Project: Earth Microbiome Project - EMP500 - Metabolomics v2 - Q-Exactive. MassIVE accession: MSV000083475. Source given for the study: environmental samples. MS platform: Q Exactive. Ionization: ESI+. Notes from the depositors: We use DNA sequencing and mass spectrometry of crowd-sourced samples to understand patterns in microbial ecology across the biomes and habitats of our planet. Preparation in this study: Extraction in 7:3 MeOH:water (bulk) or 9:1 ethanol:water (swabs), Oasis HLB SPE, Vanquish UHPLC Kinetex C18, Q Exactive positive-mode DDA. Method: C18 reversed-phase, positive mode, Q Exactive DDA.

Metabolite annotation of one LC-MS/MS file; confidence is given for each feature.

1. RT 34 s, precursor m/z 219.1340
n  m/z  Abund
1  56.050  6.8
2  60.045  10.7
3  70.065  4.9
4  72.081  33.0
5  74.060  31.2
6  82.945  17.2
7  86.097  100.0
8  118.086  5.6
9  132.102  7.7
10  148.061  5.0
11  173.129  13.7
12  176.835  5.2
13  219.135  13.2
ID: Ion C9H19N2O4+, likely [M+H]+ of C9H18N2O4; structure open. Class: Carboxylic acids and derivatives. (p = 0.96).
Ranked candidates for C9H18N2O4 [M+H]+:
- isoleucylserine, CCC(C)C(N)C(=O)NC(CO)C(=O)O (0.26)
- Leu-Ser, CC(C)CC(N)C(=O)NC(CO)C(=O)O (0.06)
- none of these (0.68)
Peaks:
- 56.050 C3H6N+
- 60.045 C2H6NO+
- 70.065 C4H8N+
- 72.081 C4H10N+
- 74.060 C3H8NO+
- 86.097 C5H12N+
- 118.086 C5H12NO2+
- 132.102 C6H14NO2+ (C3H5NO2 lost)
- 148.061 C5H10NO4+ (C4H9N lost)
- 173.129 C8H17N2O2+ (CH2O2 lost)
- 219.135 precursor

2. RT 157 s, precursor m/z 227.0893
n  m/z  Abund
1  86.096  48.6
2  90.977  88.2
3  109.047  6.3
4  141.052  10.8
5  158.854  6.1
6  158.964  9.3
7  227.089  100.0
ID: No annotation.

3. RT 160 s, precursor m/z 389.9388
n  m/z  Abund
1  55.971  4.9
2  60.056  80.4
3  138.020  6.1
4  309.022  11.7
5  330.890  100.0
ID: No confident match or formula.

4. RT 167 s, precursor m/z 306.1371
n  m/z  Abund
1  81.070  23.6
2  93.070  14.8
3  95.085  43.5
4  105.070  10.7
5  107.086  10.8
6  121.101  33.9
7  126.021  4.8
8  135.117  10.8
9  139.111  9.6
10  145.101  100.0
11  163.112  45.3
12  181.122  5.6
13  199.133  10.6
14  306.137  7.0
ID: The ion is C13H24NO5S+. (p = 0.96).
Peaks:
- 81.070 C6H9+
- 93.070 C7H9+
- 95.085 C7H11+
- 105.070 C8H9+
- 107.086 C8H11+
- 126.021 C2H8NO3S+
- 139.111 C9H15O+
- 145.101 C11H13+
- 163.112 C11H15O+
- 181.122 C11H17O2+
- 199.133 C11H19O3+
- 306.137 precursor

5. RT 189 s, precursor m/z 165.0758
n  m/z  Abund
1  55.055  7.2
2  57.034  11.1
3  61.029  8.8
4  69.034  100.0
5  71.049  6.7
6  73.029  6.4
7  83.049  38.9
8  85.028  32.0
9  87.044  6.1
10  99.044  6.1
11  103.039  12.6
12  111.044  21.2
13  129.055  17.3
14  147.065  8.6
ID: The ion is C6H13O5+. Class: Organooxygen compounds. (p = 1.00).
Peaks:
- 55.055 C4H7+
- 57.034 C3H5O+
- 61.029 C2H5O2+
- 69.034 C4H5O+ (C2H8O4 lost)
- 71.049 C4H7O+ (C2H6O4 lost)
- 73.029 C3H5O2+ (C3H8O3 lost)
- 83.049 C5H7O+ (CH6O4 lost)
- 85.028 C4H5O2+ (C2H8O3 lost)
- 87.044 C4H7O2+ (C2H6O3 lost)
- 99.044 C5H7O2+ (CH6O3 lost)
- 103.039 C4H7O3+ (C2H6O2 lost)
- 111.044 C6H7O2+ (3 H2O lost)
- 129.055 C6H9O3+ (2 H2O lost)
- 147.065 C6H11O4+ (H2O lost)

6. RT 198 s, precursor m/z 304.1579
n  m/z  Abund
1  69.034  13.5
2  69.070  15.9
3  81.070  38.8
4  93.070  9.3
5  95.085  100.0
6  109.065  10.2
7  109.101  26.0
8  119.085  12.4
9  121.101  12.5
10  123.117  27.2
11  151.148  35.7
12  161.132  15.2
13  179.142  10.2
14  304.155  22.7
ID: The ion is C14H26NO4S+. (p = 1.00).
Peaks:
- 69.034 C4H5O+
- 69.070 C5H9+
- 81.070 C6H9+
- 93.070 C7H9+
- 95.085 C7H11+
- 109.065 C7H9O+
- 109.101 C8H13+
- 119.085 C9H11+
- 123.117 C9H15+
- 151.148 C11H19+
- 161.132 C12H17+
- 179.142 C12H19O+
- 304.155 precursor

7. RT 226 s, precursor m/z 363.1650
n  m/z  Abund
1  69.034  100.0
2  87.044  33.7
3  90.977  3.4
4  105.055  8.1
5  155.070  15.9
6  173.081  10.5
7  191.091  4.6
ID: Ion C16H27O9+, likely [M+H]+ of C16H26O9; structure open. (p = 0.99).
Ranked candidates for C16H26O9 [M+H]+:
- CC(O)CC(=O)OC(C)CC(=O)OC(C)CC(=O)OC(C)CC(=O)O (0.62)
- none of these (0.38)
Peaks:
- 69.034 C4H5O+
- 87.044 C4H7O2+
- 105.055 C4H9O3+
- 155.070 C8H11O3+
- 173.081 C8H13O4+
- 191.091 C8H15O5+

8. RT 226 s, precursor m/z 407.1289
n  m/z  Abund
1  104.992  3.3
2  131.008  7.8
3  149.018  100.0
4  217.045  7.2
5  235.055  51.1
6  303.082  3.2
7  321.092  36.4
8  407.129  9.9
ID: Unassigned.

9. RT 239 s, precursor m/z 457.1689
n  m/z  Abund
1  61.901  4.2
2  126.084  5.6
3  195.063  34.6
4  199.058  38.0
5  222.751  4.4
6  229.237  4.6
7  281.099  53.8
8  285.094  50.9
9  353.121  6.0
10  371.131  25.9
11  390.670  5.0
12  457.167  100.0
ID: Ion C19H30NaO11+, likely [M+Na]+ of C19H30O11; structure open. Class: Carboxylic acids and derivatives. (p = 0.95).
Ranked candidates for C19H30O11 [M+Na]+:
- CC(CC(=O)O)OC(=O)CC(C)OC(=O)CC(C)OC(=O)CC(C)OC(=O)CCO (in silico) (0.14)
- CC(O)CC(=O)OC(C)CC(=O)OC(C)CC(=O)OC(C)CC(=O)OC(C)C(=O)O (in silico) (0.04)
- none of these (0.82)
Peaks:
- 195.063 C8H12NaO4+
- 199.058 C7H12NaO5+
- 281.099 C12H18NaO6+
- 285.094 C11H18NaO7+
- 353.121 C15H22NaO8+
- 371.131 C15H24NaO9+ (C4H6O2 lost)
- 457.167 precursor

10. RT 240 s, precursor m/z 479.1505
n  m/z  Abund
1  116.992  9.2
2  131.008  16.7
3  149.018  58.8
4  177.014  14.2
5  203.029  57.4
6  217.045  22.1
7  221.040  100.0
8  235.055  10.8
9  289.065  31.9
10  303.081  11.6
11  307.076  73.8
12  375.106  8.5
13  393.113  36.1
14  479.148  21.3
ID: Not annotated.

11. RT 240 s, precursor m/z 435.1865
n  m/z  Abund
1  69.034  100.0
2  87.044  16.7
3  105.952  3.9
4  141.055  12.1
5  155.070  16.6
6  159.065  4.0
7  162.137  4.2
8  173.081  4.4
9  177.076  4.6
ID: The ion is C19H31O11+. Class: Carboxylic acids and derivatives. Another ion of the same compound would help confirm this. (p = 0.95).
Peaks:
- 69.034 C4H5O+
- 87.044 C4H7O2+
- 141.055 C7H9O3+
- 155.070 C8H11O3+
- 173.081 C8H13O4+
- 177.076 C7H13O5+

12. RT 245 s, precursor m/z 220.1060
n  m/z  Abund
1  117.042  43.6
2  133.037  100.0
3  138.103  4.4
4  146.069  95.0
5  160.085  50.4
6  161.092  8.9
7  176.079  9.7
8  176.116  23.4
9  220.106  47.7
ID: Ion C9H15N3NaO2+, likely [M+Na]+ of C9H15N3O2; structure open. Class: Carboxylic acids and derivatives. (p = 0.99).
Ranked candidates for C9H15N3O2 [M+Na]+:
- Hercynine, C[N+](C)(C)C(Cc1cnc[nH]1)C(=O)[O-] (0.25)
- 2-[ethyl(methyl)amino]-3-(1H-imidazol-5-yl)propanoic acid, CCN(C)C(Cc1cnc[nH]1)C(=O)O (0.10)
- none of these (0.65)
Peaks:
- 117.042 C5H6N2Na+
- 133.037 C5H6N2NaO+ (C4H9NO lost)
- 138.103 C7H12N3+ (C2H3NaO2 lost)
- 146.069 C6H9N3Na+ (C3H6O2 lost)
- 160.085 C7H11N3Na+ (C2H4O2 lost)
- 176.079 C7H11N3NaO+ (C2H4O lost)
- 176.116 C8H15N3Na+ (CO2 lost)
- 220.106 precursor

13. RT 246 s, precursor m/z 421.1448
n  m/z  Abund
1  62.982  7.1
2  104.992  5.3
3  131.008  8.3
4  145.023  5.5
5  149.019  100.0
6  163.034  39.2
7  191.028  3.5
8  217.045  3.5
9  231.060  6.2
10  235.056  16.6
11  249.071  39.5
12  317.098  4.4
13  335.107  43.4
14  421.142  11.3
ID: Unknown.

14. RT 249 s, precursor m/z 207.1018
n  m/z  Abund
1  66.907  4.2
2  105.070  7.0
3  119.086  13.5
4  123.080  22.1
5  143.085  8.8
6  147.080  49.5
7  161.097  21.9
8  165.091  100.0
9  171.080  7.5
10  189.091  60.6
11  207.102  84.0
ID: Level 3: related to the [M+H]+ ion of 5-Methylmellein, Cc1ccc(O)c2c1CC(C)OC2=O, with +CH2 (+14.0157 Da). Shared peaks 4, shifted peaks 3. That gives C12H14O3 ([M+H]+). The scaffold is a hypothesis.
Peaks:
- 105.070 C8H9+
- 119.086 C9H11+ (C3H4O3 lost)
- 123.080 C8H11O+ (C4H4O2 lost)
- 143.085 C11H11+ (CH2O2 + H2O lost)
- 147.080 C10H11O+ (C2H4O2 lost)
- 161.097 C11H13O+ (CH2O2 lost)
- 165.091 C10H13O2+ (C2H2O lost)
- 189.091 C12H13O2+ (H2O lost)
- 207.102 precursor

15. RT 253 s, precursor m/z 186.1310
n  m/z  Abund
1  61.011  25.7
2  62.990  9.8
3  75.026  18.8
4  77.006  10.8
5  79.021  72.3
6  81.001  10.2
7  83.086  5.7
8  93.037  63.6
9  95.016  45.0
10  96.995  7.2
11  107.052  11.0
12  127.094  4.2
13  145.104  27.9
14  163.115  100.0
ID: Not annotated.

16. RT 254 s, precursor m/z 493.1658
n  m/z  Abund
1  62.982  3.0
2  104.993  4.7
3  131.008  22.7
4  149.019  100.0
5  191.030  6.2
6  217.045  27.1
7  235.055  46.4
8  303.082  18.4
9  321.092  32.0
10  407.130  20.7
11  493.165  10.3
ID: No annotation.

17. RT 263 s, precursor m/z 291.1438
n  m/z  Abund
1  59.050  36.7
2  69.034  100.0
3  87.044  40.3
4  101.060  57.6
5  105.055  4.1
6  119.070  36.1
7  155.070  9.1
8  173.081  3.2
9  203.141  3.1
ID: Ion C13H23O7+, likely [M+H]+ of C13H22O7; structure open. (p = 0.99).
Ranked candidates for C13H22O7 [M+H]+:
- COC(=O)CC(C)OC(=O)CC(C)OC(=O)CC(C)O (0.37)
- 3-[3-(4-hydroxybutanoyloxy)pentanoyloxy]butanoic acid, CCC(CC(=O)OC(C)CC(=O)O)OC(=O)CCCO (0.04)
- none of these (0.59)
Peaks:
- 59.050 C3H7O+
- 69.034 C4H5O+
- 87.044 C4H7O2+
- 101.060 C5H9O2+
- 105.055 C4H9O3+
- 119.070 C5H11O3+
- 155.070 C8H11O3+

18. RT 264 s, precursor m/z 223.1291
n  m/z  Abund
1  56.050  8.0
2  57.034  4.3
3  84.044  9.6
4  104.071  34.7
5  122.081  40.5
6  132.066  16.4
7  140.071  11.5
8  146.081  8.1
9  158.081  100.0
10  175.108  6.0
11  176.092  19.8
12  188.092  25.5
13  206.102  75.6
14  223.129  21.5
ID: Ion C8H19N2O5+, likely [M+H]+ of C8H18N2O5; structure open. (p = 0.95).
Peaks:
- 56.050 C3H6N+
- 57.034 C3H5O+
- 84.044 C4H6NO+
- 104.071 C4H10NO2+
- 122.081 C4H12NO3+
- 132.066 C5H10NO3+ (C3H9NO2 lost)
- 140.071 C7H10NO2+ (CH9NO3 lost)
- 146.081 C6H12NO3+ (C2H7NO2 lost)
- 158.081 C7H12NO3+ (CH7NO2 lost)
- 175.108 C7H15N2O3+ (CH4O2 lost)
- 176.092 C7H14NO4+ (CH5NO lost)
- 188.092 C8H14NO4+ (H2O + NH3 lost)
- 206.102 C8H16NO5+ (NH3 lost)
- 223.129 precursor

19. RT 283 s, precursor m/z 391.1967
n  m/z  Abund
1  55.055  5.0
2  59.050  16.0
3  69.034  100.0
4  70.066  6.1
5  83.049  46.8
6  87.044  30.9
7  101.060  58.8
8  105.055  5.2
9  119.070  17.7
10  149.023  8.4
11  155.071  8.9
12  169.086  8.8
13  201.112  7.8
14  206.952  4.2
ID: Ion C18H31O9+, likely [M+H]+ of C18H30O9; structure open. Class: Carboxylic acids and derivatives. (p = 0.97).
Peaks:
- 55.055 C4H7+
- 59.050 C3H7O+
- 69.034 C4H5O+
- 83.049 C5H7O+
- 87.044 C4H7O2+
- 101.060 C5H9O2+
- 105.055 C4H9O3+
- 119.070 C5H11O3+
- 149.023 C8H5O3+
- 155.071 C8H11O3+
- 169.086 C9H13O3+
- 201.112 C10H17O4+

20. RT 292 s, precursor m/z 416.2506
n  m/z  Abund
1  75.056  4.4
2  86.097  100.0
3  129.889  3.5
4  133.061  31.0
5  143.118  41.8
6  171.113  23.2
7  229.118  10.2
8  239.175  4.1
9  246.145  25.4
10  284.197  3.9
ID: Ion C18H34N5O6+, likely [M+H]+ of C18H33N5O6; structure open. (p = 0.95).
Peaks:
- 75.056 C2H7N2O+
- 86.097 C5H12N+
- 133.061 C4H9N2O3+
- 143.118 C7H15N2O+
- 171.113 C8H15N2O2+
- 229.118 C10H17N2O4+
- 239.175 C13H23N2O2+
- 246.145 C10H20N3O4+

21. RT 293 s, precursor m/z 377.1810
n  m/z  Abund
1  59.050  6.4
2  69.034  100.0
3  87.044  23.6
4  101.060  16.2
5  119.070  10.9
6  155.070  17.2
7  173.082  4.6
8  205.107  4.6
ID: The ion is C17H29O9+. Class: Carboxylic acids and derivatives. (p = 0.98).
Peaks:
- 59.050 C3H7O+
- 69.034 C4H5O+
- 87.044 C4H7O2+
- 101.060 C5H9O2+
- 119.070 C5H11O3+
- 155.070 C8H11O3+
- 173.082 C8H13O4+
- 205.107 C9H17O5+

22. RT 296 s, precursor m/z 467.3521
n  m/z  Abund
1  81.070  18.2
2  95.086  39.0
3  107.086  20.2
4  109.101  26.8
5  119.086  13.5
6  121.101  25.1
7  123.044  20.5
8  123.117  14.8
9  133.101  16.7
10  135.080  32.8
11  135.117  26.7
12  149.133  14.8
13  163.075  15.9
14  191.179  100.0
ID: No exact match. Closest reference: Ursolic acid, CC1CCC2(C(=O)O)CCC3(C)C(=CCC4C5(C)CCC(O)C(C)(C)C5CCC43C)C2C1C ([M+H-H2O]+ 439.3571), shifted by +27.9949 (+CO). (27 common, 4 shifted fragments) Ion formula C31H47O3+. The formula is firmer than the structure.
Peaks:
- 81.070 C6H9+
- 95.086 C7H11+
- 107.086 C8H11+
- 109.101 C8H13+
- 119.086 C9H11+
- 123.117 C9H15+
- 133.101 C10H13+
- 135.080 C9H11O+
- 149.133 C11H17+
- 191.179 C14H23+

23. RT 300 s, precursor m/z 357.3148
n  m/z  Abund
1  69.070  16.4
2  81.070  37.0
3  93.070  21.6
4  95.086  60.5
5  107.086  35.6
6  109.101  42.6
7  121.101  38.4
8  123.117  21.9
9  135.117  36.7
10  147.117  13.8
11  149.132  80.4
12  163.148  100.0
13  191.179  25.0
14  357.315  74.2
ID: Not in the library, but it fragments like 17(21)-Hopen-6-one (CC(C)C1=C2CCC3(C)C(CCC4C5(C)CCCC(C)(C)C5C(=O)CC43C)C2(C)CC1) offset by -68.0626 = -C5H8. (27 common, 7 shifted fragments) So [M+H]+ of C25H40O. Most simply a prenyl unit removed, position undetermined. The scaffold is a hypothesis.
Peaks:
- 69.070 C5H9+
- 81.070 C6H9+
- 93.070 C7H9+
- 95.086 C7H11+
- 107.086 C8H11+
- 109.101 C8H13+
- 123.117 C9H15+
- 147.117 C11H15+
- 149.132 C11H17+
- 163.148 C12H19+
- 191.179 C14H23+
- 357.315 precursor

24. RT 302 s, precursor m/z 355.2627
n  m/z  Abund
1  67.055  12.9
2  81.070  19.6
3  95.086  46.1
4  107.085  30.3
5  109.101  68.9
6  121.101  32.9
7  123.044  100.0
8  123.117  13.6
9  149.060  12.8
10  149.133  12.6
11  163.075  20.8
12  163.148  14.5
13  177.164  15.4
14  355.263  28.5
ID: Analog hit: a known compound | CC(C)=CCCC(C)=CCCC(C)=CCC=C(C)CCc1cc(O)ccc1O | [M+H]+ | delta -28.0313 | -C2H4. (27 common, 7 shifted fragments) That gives C24H34O2 ([M+H]+). Treat the relationship as a lead only.
Peaks:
- 67.055 C5H7+
- 81.070 C6H9+
- 95.086 C7H11+
- 107.085 C8H11+
- 109.101 C8H13+
- 123.044 C7H7O2+
- 123.117 C9H15+
- 149.060 C9H9O2+
- 149.133 C11H17+
- 163.075 C10H11O2+
- 163.148 C12H19+
- 177.164 C13H21+
- 355.263 precursor

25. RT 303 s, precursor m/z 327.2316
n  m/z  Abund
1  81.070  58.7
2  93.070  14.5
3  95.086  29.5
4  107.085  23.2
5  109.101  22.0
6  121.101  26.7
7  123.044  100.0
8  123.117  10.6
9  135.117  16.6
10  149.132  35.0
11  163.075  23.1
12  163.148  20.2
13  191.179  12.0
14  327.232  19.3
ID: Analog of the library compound (CC(C)=CCCC(C)=CCCC(C)=CCC=C(C)CCc1cc(O)ccc1O); mass difference -56.0626, -C4H8. (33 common, 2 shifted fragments) Likely C22H30O2, observed as [M+H]+. The scaffold is a hypothesis.
Peaks:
- 81.070 C6H9+
- 93.070 C7H9+
- 95.086 C7H11+
- 107.085 C8H11+
- 109.101 C8H13+
- 123.044 C7H7O2+
- 123.117 C9H15+
- 149.132 C11H17+
- 163.075 C10H11O2+
- 163.148 C12H19+
- 191.179 C14H23+
- 327.232 precursor

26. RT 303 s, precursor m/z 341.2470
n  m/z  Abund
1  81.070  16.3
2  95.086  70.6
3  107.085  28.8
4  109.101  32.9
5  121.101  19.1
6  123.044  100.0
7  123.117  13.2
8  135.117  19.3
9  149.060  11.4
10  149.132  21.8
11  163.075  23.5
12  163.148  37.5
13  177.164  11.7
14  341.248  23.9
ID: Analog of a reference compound (CC(C)=CCCC(C)=CCCC(C)=CCC=C(C)CCc1cc(O)ccc1O); mass difference -42.0470, -C3H6. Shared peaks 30, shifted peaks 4. Likely C23H32O2, observed as [M+H]+. Treat the relationship as a lead only.
Peaks:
- 81.070 C6H9+
- 95.086 C7H11+
- 107.085 C8H11+
- 109.101 C8H13+
- 123.044 C7H7O2+
- 123.117 C9H15+
- 149.060 C9H9O2+
- 149.132 C11H17+
- 163.075 C10H11O2+
- 163.148 C12H19+
- 177.164 C13H21+
- 341.248 precursor

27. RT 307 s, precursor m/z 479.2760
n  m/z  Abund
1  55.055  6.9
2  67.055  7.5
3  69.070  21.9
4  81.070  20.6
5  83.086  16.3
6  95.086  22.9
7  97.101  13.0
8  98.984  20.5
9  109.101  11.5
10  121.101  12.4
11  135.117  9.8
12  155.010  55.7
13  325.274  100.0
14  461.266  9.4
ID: The ion is C23H44O8P+. Class: Glycerophospholipids. (p = 0.91).
Peaks:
- 55.055 C4H7+
- 67.055 C5H7+
- 69.070 C5H9+
- 81.070 C6H9+
- 83.086 C6H11+
- 95.086 C7H11+
- 97.101 C7H13+
- 98.984 H4O4P+
- 109.101 C8H13+
- 155.010 C3H8O5P+
- 325.274 C20H37O3+
- 461.266 C23H42O7P+ (H2O lost)

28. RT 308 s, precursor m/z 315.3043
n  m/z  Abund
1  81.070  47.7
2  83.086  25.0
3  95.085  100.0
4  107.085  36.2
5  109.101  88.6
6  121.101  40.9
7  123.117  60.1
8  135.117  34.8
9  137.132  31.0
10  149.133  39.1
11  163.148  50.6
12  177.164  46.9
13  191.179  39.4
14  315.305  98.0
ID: The ion is C23H39+. (p = 0.99).
Peaks:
- 81.070 C6H9+
- 83.086 C6H11+
- 95.085 C7H11+
- 107.085 C8H11+
- 109.101 C8H13+
- 123.117 C9H15+
- 137.132 C10H17+
- 149.133 C11H17+
- 163.148 C12H19+
- 177.164 C13H21+
- 191.179 C14H23+
- 315.305 precursor

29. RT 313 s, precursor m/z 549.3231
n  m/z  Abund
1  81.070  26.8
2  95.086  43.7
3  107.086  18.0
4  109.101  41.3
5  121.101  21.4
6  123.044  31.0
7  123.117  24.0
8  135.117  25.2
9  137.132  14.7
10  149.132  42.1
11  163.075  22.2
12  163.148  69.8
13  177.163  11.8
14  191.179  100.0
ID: Ion C31H49O6S+, likely [M+H]+ of C31H48O6S; structure open. (p = 0.92).
Peaks:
- 81.070 C6H9+
- 95.086 C7H11+
- 107.086 C8H11+
- 109.101 C8H13+
- 123.044 C7H7O2+
- 123.117 C9H15+
- 137.132 C10H17+
- 149.132 C11H17+
- 163.075 C10H11O2+
- 163.148 C12H19+
- 177.163 C13H21+
- 191.179 C14H23+

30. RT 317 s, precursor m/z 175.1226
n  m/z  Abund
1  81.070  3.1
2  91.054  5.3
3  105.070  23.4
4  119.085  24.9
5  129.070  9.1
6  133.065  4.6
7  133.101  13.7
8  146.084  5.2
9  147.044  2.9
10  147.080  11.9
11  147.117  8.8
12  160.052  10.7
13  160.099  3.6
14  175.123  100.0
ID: The ion is C11H15N2+. (p = 1.00).
Peaks:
- 81.070 C6H9+ (C5H6N2 lost)
- 91.054 C7H7+ (C4H8N2 lost)
- 105.070 C8H9+ (C3H6N2 lost)
- 119.085 C9H11+ (C2H4N2 lost)
- 129.070 C10H9+ (CH6N2 lost)
- 133.101 C10H13+ (CH2N2 lost)
- 146.084 C9H10N2+•
- 160.099 C10H12N2+•
- 175.123 precursor

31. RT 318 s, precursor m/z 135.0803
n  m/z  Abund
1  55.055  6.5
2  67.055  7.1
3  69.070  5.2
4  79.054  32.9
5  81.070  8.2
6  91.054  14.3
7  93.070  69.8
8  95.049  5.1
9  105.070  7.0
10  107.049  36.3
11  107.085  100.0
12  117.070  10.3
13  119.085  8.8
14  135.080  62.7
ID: Level 3: related to the [M+H-H2O]+ ion of Geranic acid, CC(C)=CCCC(C)=CC(=O)O, with -CH4 (-16.0313 Da). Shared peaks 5, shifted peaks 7. Ion formula C9H11O+. The formula is firmer than the structure.
Peaks:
- 67.055 C5H7+ (C4H4O lost)
- 69.070 C5H9+ (C4H2O lost)
- 79.054 C6H7+ (C3H4O lost)
- 81.070 C6H9+ (C3H2O lost)
- 91.054 C7H7+ (C2H4O lost)
- 93.070 C7H9+ (C2H2O lost)
- 95.049 C6H7O+ (C3H4 lost)
- 105.070 C8H9+ (CH2O lost)
- 107.049 C7H7O+ (C2H4 lost)
- 107.085 C8H11+ (CO lost)
- 117.070 C9H9+ (H2O lost)
- 135.080 precursor

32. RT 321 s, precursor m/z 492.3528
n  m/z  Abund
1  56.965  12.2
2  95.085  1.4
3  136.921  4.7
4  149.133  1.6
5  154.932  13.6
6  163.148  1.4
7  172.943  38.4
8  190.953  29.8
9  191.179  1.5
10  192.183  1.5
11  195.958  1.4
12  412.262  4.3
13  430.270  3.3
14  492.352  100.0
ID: Unknown.

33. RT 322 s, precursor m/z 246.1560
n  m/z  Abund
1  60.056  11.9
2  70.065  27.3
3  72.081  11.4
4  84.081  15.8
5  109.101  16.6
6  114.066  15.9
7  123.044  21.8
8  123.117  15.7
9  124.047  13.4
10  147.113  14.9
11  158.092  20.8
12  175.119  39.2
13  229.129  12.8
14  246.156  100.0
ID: Ion C9H20N5O3+, likely [M+H]+ of C9H19N5O3; structure open. (p = 0.93).
Ranked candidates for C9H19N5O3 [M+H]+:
- alanylarginine, CC(N)C(=O)NC(CCCN=C(N)N)C(=O)O (0.18)
- Arginylalanine, CC(NC(=O)C(N)CCCNC(=N)N)C(=O)O (0.10)
- none of these (0.72)
Peaks:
- 70.065 C4H8N+
- 72.081 C4H10N+
- 84.081 C5H10N+
- 114.066 C4H8N3O+
- 147.113 C6H15N2O2+ (C3H5N3O lost)
- 158.092 C6H12N3O2+ (C3H8N2O lost)
- 175.119 C6H15N4O2+ (C3H5NO lost)
- 229.129 C9H17N4O3+ (NH3 lost)
- 246.156 precursor
